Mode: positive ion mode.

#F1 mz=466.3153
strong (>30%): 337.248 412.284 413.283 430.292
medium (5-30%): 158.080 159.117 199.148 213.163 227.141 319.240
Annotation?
[M+H]+ of C26H43NO6: glycocholic acid, CC(CCC(=O)NCC(=O)O)C1CCC2C3C(O)CC4CC(O)CCC4(C)C3CC(O)C12C, or an isomer much like it. Class: Steroids and steroid derivatives. Retention time: 242 s.
Ranked candidates for C26H43NO6 [M+H]+: glycocholic acid, CC(CCC(=O)NCC(=O)O)C1CCC2C3C(O)CC4CC(O)CCC4(C)C3CC(O)C12C, p=0.43 | something else, p=0.57
Fragment ions: 430.292: C26H40NO4+ loss of 2 H2O | 412.284: C26H38NO3+ loss of 3 H2O | 319.240: C24H31+ | 227.141: C16H19O+ | 213.163: C16H21+ | 199.148: C15H19+ | 159.117: C12H15+ | 158.080: C7H12NO3+

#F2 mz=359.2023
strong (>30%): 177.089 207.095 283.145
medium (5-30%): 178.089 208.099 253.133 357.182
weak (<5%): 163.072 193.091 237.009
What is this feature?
The ion is C14H27N6O5+. Class: Organonitrogen compounds. Retention time: 243 s.
Ranked candidates for C14H28N6O6 [M+H-H2O]+: COCN(CO)c1nc(N(COC)COC)nc(N(COC)COC)n1, p=0.30 | something else, p=0.70
Fragment ions: 193.091: C5H13N4O4+ | 177.089: C7H9N6+

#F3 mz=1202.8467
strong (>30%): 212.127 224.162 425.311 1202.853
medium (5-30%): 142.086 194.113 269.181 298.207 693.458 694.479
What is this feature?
C62H112N11O12+; most likely C62H111N11O12 as [M+H]+. No structure assigned. Retention time: 499 s.
Ranked candidates for C62H111N11O12 [M+H]+: CC=CCC(C)C(O)C1C(=O)NC(CC)C(=O)N(C)CC(=O)N(C)C(C(C)CC)C(=O)NC(C(C)C)C(=O)N(C)C(CC(C)C)C(=O)NC(C)C(=O)NC(C)C(=O)N(C)C(CC(C)C)C(=O)N(C)C(CC(C)C)C(=O)N(C)C(C(C)C)C(=O)N1C, p=0.07 | CCC1NC(=O)C(C(C)C(C)CC=O)N(C)C(=O)C(C(C)C)N(C)C(=O)C(CC(C)C)N(C)C(=O)C(CC(C)C)N(C)C(=O)C(C)NC(=O)C(C)NC(=O)C(CC(C)C)N(C)C(=O)C(C(C)C)NC(=O)C(CC(C)C)N(C)C(=O)C(C)N(C)C1=O, p=0.07 | CC=CCC(C)C(O)C1C(=O)NC(CC)C(=O)N(C)CC(=O)N(C)C(C(C)C)C(=O)NC(CC(C)C)C(=O)N(C)C(CC(C)C)C(=O)NC(C)C(=O)NC(C)C(=O)N(C)C(CC(C)C)C(=O)N(C)C(CC(C)C)C(=O)N(C)C(C(C)C)C(=O)N1C, p=0.05 | CC=CCC(C)C(O)C1C(=O)NC(CC)C(=O)N(C)CC(=O)N(C)C(CCCC)C(=O)NC(C(C)C)C(=O)N(C)C(CC(C)C)C(=O)NC(C)C(=O)NC(C)C(=O)N(C)C(CC(C)C)C(=O)N(C)C(CC(C)C)C(=O)N(C)C(C(C)C)C(=O)N1C, p=0.05 | something else, p=0.76
Fragment ions: 1202.853: precursor | 142.086: C7H12NO2+

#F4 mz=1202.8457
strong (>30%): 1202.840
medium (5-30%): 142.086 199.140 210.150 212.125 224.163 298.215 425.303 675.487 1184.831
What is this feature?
C62H112N11O12+; most likely C62H111N11O12 as [M+H]+. No structure assigned. Retention time: 501 s.
Ranked candidates for C62H111N11O12 [M+H]+: Isocyclosporin A, CC=CCC(C)C1OC(=O)C(C(C)C)N(C)C(=O)C(CC(C)C)N(C)C(=O)C(CC(C)C)N(C)C(=O)C(C)NC(=O)C(C)NC(=O)C(CC(C)C)N(C)C(=O)C(C(C)C)NC(=O)C(CC(C)C)N(C)C(=O)CN(C)C(=O)C(CC)NC(=O)C1NC, p=0.08 | CC=CCC(C)C(O)C1C(=O)NC(CC)C(=O)N(C)CC(=O)N(C)C(CC(C)C)C(=O)NC(C(C)C)C(=O)N(C)C(CC(C)C)C(=O)NC(C)C(=O)N(C)CC(=O)N(C)C(CC(C)C)C(=O)N(C)C(CC(C)C)C(=O)N(C)C(C(C)C)C(=O)N1C, p=0.05 | CCC1NC(=O)C(C(C)C(C)CC=O)N(C)C(=O)C(C(C)C)N(C)C(=O)C(CC(C)C)N(C)C(=O)C(CC(C)C)N(C)C(=O)C(C)NC(=O)C(C)NC(=O)C(CC(C)C)N(C)C(=O)C(C(C)C)NC(=O)C(CC(C)C)N(C)C(=O)C(C)N(C)C1=O, p=0.05 | CC=CCC(C)C(O)C1C(=O)NC(CC)C(=O)N(C)CC(=O)N(C)C(C(C)CC)C(=O)NC(C(C)C)C(=O)N(C)C(CC(C)C)C(=O)NC(C)C(=O)NC(C)C(=O)N(C)C(CC(C)C)C(=O)N(C)C(CC(C)C)C(=O)N(C)C(C(C)C)C(=O)N1C, p=0.04 | something else, p=0.78
Fragment ions: 1202.840: precursor | 1184.831: C62H110N11O11+ loss of H2O | 210.150: C12H20NO2+ | 142.086: C7H12NO2+

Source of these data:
Study organism: Fungi
MS platform: maXis
Study design: A collection of fungal isolates from varied environments profiled by LC-MS on a maXis instrument for the GNPS platform.
This injection: method: maXis
Dataset: Fungi Collection
